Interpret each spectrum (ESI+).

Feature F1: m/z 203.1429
major, >10%: 203.1430 [C14H19O+ (precursor)]. minor, <10%: 185.1324 [C14H17+], 185.0965, 175.1481 [C13H19+], 173.0599, 171.0804, 161.0958 [C11H13O+], 159.1167 [C12H15+], 157.1013 [C12H13+], 147.1167 [C11H15+], 147.0804 [C10H11O+], 145.1014 [C11H13+], 143.0855 [C11H11+], 142.0779 [C11H10+•], 135.0807 [C9H11O+], 133.1013 [C10H13+], 131.0856 [C10H11+], 129.0702 [C10H9+], 128.0621 [C10H8+•], 121.0650 [C8H9O+], 119.0857 [C9H11+], 117.0701 [C9H9+], 115.0543 [C9H7+], 107.0859 [C8H11+], 105.0702 [C8H9+], 103.0547 [C8H7+], 95.0861 [C7H11+], 95.0496 [C6H7O+], 93.0704 [C7H9+], 91.0547 [C7H7+], 81.0705 [C6H9+], 79.0549 [C6H7+], 69.0707 [C5H9+], 67.0550 [C5H7+], 56.9656, 55.0551 [C4H7+].
Interpretation: Ion formula C14H19O+; adduct and structure open. (p = 1.00). CE 27.5.

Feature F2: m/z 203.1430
major, >10%: 203.1430 [C14H19O+ (precursor)], 185.1328 [C14H17+], 143.0855 [C11H11+], 129.0700 [C10H9+], 121.0651 [C8H9O+], 119.0857 [C9H11+], 117.0701 [C9H9+], 105.0703 [C8H9+], 91.0548 [C7H7+], 83.0862 [C6H11+], 81.0705 [C6H9+], 79.0549 [C6H7+], 67.0550 [C5H7+]. minor, <10%: 175.1479 [C13H19+], 159.1167 [C12H15+], 157.1012 [C12H13+], 147.1168 [C11H15+], 133.1014 [C10H13+], 131.0856 [C10H11+], 128.0622 [C10H8+•], 126.0551, 121.1014 [C9H13+], 115.0547 [C9H7+], 107.0860 [C8H11+], 107.0495 [C7H7O+], 103.0546 [C8H7+], 99.0808 [C6H11O+], 97.0652 [C6H9O+], 97.0288, 96.0447, 95.0861 [C7H11+], 95.0495 [C6H7O+], 93.0704 [C7H9+], 84.0450, 69.0706 [C5H9+], 55.0551 [C4H7+].
Interpretation: Ion formula C14H19O+; adduct and structure open. (p = 1.00). CE 27.5.

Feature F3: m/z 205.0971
major, >10%: 188.0707 [C11H10NO2+], 146.0601 [C9H8NO+], 144.0809 [C10H10N+], 132.0809 [C9H10N+], 118.0654 [C8H8N+]. minor, <10%: 170.0600 [C11H8NO+], 159.0919 [C10H11N2+ tryptophan immonium], 149.0232, 143.0730, 142.0652 [C10H8N+], 130.0652 [C9H8N+ indolylmethyl (quinolinium)], 117.0703 [C9H9+], 115.0547 [C9H7+], 91.0548 [C7H7+].
Interpretation: C11H12N2O2, seen as [M+H]+. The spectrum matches Tryptophan, NC(Cc1c[nH]c2ccccc12)C(=O)O (MSI level 2). Belongs to Organoheterocyclic compounds / Indoles and derivatives. CE 27.5.

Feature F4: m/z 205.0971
major, >10%: 159.0918 [C10H11N2+], 149.0235, 132.0809 [C9H10N+], 119.0733 [C8H9N+•], 115.0543 [C9H7+]. minor, <10%: 205.0992 [C11H13N2O2+ (precursor)], 178.0499, 177.1273, 177.0556, 160.0955, 149.0597, 145.1013, 142.0653 [C10H8N+], 131.0853, 121.0649, 121.0287 [C7H5O2+], 118.0654, 117.0702, 117.0577, 105.0704 [C8H9+], 97.0291, 93.0704, 91.0548, 85.0291, 81.0341, 65.0393, 57.0707 [C4H9+], 56.9657.
Interpretation: Likely formula C11H12N2O2 ([M+H]+, ion C11H13N2O2+). Likely class: Carboxylic acids and derivatives. (p = 0.98). CE 27.5.
Candidates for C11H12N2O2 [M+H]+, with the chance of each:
2-amino-3-[4-(cyanomethyl)phenyl]propanoic acid, N#CCc1ccc(CC(N)C(=O)O)cc1 0.24
3-(7aH-indol-3-yl)-2-aminopropanoic acid, NC(CC1=C2C=CC=CC2N=C1)C(=O)O 0.07
N#CCNC(Cc1ccccc1)C(=O)O (in silico) 0.03
other 0.66

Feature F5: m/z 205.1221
major, >10%: 205.1224 [C13H17O2+ (precursor)], 149.0597 [C9H9O2+], 119.0493 [C8H7O+], 91.0548 [C7H7+].
Interpretation: Ion formula C13H17O2+; adduct and structure open. (p = 1.00). CE 27.5.

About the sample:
Organism listed for the study: Morus alba
Mass spectrometer: Q Exactive
Title: Reference metabolome of Morus alba, several tissues, redundant spectra removed
